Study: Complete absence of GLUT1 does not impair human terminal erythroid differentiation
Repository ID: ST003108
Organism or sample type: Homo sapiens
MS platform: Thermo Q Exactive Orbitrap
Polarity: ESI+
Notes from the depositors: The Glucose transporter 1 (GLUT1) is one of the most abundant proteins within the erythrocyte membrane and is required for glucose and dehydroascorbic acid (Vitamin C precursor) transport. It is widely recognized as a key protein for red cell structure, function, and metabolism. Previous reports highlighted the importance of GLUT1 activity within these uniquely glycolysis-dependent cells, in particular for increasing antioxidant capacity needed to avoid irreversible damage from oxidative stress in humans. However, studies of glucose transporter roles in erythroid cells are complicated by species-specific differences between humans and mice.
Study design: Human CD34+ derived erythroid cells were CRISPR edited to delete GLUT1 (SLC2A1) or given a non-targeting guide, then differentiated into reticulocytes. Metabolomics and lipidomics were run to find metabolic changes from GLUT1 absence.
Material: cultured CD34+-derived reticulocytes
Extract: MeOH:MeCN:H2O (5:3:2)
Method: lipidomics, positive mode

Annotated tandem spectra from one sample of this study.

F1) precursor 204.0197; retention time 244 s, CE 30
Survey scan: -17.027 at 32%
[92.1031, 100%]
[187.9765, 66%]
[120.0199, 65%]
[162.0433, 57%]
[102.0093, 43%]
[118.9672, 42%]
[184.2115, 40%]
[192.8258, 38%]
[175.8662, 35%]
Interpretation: No confident match or formula.

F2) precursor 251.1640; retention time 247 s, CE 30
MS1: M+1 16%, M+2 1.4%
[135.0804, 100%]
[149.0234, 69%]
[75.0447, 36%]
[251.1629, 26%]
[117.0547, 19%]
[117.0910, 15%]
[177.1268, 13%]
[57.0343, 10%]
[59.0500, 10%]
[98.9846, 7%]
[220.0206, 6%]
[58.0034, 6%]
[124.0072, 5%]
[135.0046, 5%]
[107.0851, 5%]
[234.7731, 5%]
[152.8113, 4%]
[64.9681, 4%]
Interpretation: Composition C15H23O3+; not identified further. May be an in-source fragment. (p = 0.99).
Assigned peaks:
- 251.1629 C15H23O3+ (precursor)
- 135.0804 C9H11O+ (C6H12O2 lost)
- 117.0910 C6H13O2+ (C9H10O lost)
- 117.0547 C5H9O3+ (C10H14 lost)
- 107.0851 C8H11+ (C7H12O3 lost)
- 75.0447 C3H7O2+ (C12H16O lost)
- 59.0500 C3H7O+ (C12H16O2 lost)
- 57.0343 C3H5O+ (C12H18O2 lost)

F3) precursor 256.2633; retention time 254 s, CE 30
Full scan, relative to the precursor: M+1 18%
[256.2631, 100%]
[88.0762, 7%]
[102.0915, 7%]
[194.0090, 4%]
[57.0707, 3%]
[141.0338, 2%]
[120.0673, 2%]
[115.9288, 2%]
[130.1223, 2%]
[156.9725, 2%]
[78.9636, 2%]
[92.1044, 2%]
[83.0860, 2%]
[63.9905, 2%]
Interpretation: Composition C16H34NO+; not identified further. (p = 0.99).
Assigned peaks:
- 256.2631 C16H34NO+ (precursor)
- 130.1223 C7H16NO+ (C9H18 lost)
- 102.0915 C5H12NO+ (C11H22 lost)
- 88.0762 C4H10NO+ (C12H24 lost)
- 83.0860 C6H11+ (C10H23NO lost)
- 57.0707 C4H9+ (C12H25NO lost)

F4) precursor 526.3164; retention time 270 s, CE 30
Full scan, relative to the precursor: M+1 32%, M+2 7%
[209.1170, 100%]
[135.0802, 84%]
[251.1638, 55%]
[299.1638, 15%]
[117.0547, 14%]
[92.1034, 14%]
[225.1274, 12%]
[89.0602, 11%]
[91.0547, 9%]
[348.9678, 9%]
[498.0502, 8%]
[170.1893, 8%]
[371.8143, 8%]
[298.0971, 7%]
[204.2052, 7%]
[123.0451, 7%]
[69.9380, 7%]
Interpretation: Likely formula C31H40O6 ([M+NH4]+, ion C31H44NO6+). Class: Benzene and substituted derivatives. (p = 0.91).
Assigned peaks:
- 299.1638 C19H23O3+
- 251.1638 C15H23O3+
- 225.1274 C16H17O+
- 209.1170 C12H17O3+
- 135.0802 C9H11O+
- 123.0451 C7H7O2+
- 117.0547 C5H9O3+
- 91.0547 C7H7+
Ranked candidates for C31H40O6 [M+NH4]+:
- 21% CC(C)OCC(O)COc1ccc(C(C)(C)c2ccc(OCC(O)COCc3ccccc3)cc2)cc1 (in silico)
- 79% other

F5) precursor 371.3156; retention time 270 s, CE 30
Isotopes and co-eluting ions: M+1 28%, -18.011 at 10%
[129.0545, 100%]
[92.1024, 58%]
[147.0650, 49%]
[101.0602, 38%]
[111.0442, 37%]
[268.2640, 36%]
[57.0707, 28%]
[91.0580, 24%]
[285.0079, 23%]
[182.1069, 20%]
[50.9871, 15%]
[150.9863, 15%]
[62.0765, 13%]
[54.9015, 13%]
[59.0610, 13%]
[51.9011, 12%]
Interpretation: Composition C22H43O4+; not identified further. (p = 0.97).
Assigned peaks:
- 147.0650 C6H11O4+
- 129.0545 C6H9O3+
- 111.0442 C6H7O2+
- 101.0602 C5H9O2+
- 57.0707 C4H9+

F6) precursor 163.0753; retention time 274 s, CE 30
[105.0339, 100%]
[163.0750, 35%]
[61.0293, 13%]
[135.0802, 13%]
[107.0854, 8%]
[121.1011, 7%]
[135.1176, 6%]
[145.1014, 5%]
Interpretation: Composition C10H11O2+; not identified further. (p = 1.00).
Assigned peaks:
- 163.0750 C10H11O2+ (precursor)
- 135.0802 C9H11O+ (CO lost)
- 107.0854 C8H11+ (C2O2 lost)
- 105.0339 C7H5O+ (C3H6O lost)
- 61.0293 C2H5O2+ (C8H6 lost)
Ranked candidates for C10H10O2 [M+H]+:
- 38% Allyl benzoate, C=CCOC(=O)c1ccccc1
- 10% Benzoylacetone, CC(=O)CC(=O)c1ccccc1
- 6% cyclopropyl benzoate, O=C(OC1CC1)c1ccccc1
- 46% other

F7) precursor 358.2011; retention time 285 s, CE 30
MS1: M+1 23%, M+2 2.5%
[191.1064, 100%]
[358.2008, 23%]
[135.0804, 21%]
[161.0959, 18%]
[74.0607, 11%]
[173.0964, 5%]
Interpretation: Composition C21H28NO4+; not identified further. Class: Benzene and substituted derivatives. (p = 1.00).
Assigned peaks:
- 358.2008 C21H28NO4+ (precursor)
- 191.1064 C12H15O2+ (C9H13NO2 lost)
- 173.0964 C12H13O+ (C9H15NO3 lost)
- 161.0959 C11H13O+ (C10H15NO3 lost)
- 135.0804 C9H11O+

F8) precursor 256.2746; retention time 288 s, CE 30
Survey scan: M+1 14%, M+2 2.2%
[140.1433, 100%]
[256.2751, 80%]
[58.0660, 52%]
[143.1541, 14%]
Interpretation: Composition C15H34N3+; not identified further. (p = 0.99).
Assigned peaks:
- 256.2751 C15H34N3+ (precursor)
- 143.1541 C8H19N2+ (C7H15N lost)
- 140.1433 C9H18N+ (C6H16N2 lost)
- 58.0660 C3H8N+ (C12H26N2 lost)
